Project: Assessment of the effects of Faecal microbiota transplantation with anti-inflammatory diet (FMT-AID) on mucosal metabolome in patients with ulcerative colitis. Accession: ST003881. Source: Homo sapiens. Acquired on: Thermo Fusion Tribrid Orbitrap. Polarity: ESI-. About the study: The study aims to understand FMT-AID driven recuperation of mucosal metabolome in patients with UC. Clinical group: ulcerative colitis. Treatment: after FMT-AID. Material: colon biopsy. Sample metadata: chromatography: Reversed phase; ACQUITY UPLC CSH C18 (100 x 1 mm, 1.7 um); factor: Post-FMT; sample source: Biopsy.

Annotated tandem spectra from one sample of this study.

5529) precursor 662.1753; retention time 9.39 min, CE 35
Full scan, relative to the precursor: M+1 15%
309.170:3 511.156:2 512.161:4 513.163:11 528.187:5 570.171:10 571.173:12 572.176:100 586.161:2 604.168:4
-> Not annotated.

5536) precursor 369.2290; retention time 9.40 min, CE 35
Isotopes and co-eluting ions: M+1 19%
83.050:9[C5H7O-] 105.070:4[C8H9-] 125.097:6[C8H13O-] 137.097:4[C9H13O-] 163.112:26[C11H15O-] 169.086:50[C9H13O3-] 177.091:4[C11H13O2-] 187.148:5[C14H19-] 195.102:25[C11H15O3-] 205.159:4[C14H21O-] 207.102:11[C12H15O3-] 245.190:19[C17H25O-] 289.180:7[C18H25O3- (loss of C2H8O3)] 307.190:4[C18H27O4- (loss of C2H6O2)] 315.196:5[C20H27O3- (loss of 3 H2O)] 333.206:6[C20H29O4- (loss of 2 H2O)] 351.217:7[C20H31O5- (loss of H2O)] 369.227:100[C20H33O6- (precursor)]
-> The ion is C20H33O6-.

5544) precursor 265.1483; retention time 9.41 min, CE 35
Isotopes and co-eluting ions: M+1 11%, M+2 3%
78.959:8 79.957:2 96.960:100[HO4S-] 265.147:88[C12H25O4S- (precursor)]
-> [M-H]- of C12H26O4S: Dodecyl sulfate, CCCCCCCCCCCCOS(=O)(=O)O, or an isomer much like it. Class: Organic sulfuric acids and derivatives.
Candidates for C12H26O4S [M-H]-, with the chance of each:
  Dodecyl sulfate, CCCCCCCCCCCCOS(=O)(=O)O, p=0.91
  none of these, p=0.09

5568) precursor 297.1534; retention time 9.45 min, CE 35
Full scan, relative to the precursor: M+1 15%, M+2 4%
170.003:1 183.011:41[C8H7O3S-] 184.019:6[C8H8O3S-•] 197.027:2[C9H9O3S-] 198.034:1 297.152:100[C16H25O3S- (precursor)]
-> Likely formula C16H26O3S ([M-H]-, ion C16H25O3S-). Class: Benzene and substituted derivatives.
Candidates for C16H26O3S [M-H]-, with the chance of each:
  4-decan-3-ylbenzenesulfonic acid, CCCCCCCC(CC)c1ccc(S(=O)(=O)O)cc1, p=0.19
  4-decan-2-ylbenzenesulfonic acid, CCCCCCCCC(C)c1ccc(S(=O)(=O)O)cc1, p=0.07
  4-decylbenzenesulfonic acid, CCCCCCCCCCc1ccc(S(=O)(=O)O)cc1, p=0.05
  4-decan-5-ylbenzenesulfonic acid, CCCCCC(CCCC)c1ccc(S(=O)(=O)O)cc1, p=0.04
  C10-LAS, CCCCCCC(CCC)c1ccc(S(=O)(=O)O)cc1, p=0.04
  none of these, p=0.61

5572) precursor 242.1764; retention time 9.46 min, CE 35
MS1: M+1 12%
156.183:2 181.159:37[C12H21O- (loss of CH3NO2)] 188.002:3 224.165:5[C13H22NO2- (loss of H2O)] 225.149:36[C13H21O3- (loss of NH3)] 230.756:2 242.175:100[C13H24NO3- (precursor)]
-> Likely formula C13H25NO3 ([M-H]-, ion C13H24NO3-).
Candidates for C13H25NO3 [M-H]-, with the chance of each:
  13-amino-13-oxotridecanoic acid, NC(=O)CCCCCCCCCCCC(=O)O (in silico), p=0.17
  none of these, p=0.83

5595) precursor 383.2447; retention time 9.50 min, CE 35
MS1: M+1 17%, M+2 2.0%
71.013:5[C3H3O2-] 83.050:8[C5H7O-] 105.070:3[C8H9-] 187.148:11[C14H19-] 189.128:2[C13H17O-] 205.159:4[C14H21O-] 215.107:5 233.117:2 235.206:2[C16H27O-] 245.190:3[C17H25O-] 271.206:4[C19H27O-] 279.196:5[C17H27O3-] 289.180:2[C18H25O3- (loss of C3H10O3)] 315.195:8[C20H27O3- (loss of CH8O3)] 325.183:6 333.206:4[C20H29O4- (loss of CH6O2)] 365.232:3[C21H33O5- (loss of H2O)] 383.242:100[C21H35O6- (precursor)]
-> Likely formula C21H36O6 ([M-H]-, ion C21H35O6-).

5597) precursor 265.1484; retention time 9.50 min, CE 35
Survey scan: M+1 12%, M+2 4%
78.959:10 79.957:3 96.960:100[HO4S-] 265.147:97[C12H25O4S- (precursor)]
-> [M-H]- of C12H26O4S: Dodecyl sulfate, CCCCCCCCCCCCOS(=O)(=O)O, or an isomer much like it.
Candidates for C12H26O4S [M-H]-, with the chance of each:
  Dodecyl sulfate, CCCCCCCCCCCCOS(=O)(=O)O, p=0.91
  none of these, p=0.09

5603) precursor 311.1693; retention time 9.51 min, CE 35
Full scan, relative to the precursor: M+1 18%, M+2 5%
146.960:1 170.003:1 174.955:2 183.011:40[C8H7O3S-] 184.019:5[C8H8O3S-•] 197.027:2[C9H9O3S-] 220.146:2 221.154:6[C14H21O2- (loss of C3H6OS)] 236.104:4 293.175:1 311.167:100[C17H27O3S- (precursor)]
-> The ion is C17H27O3S-. Class: Benzene and substituted derivatives.
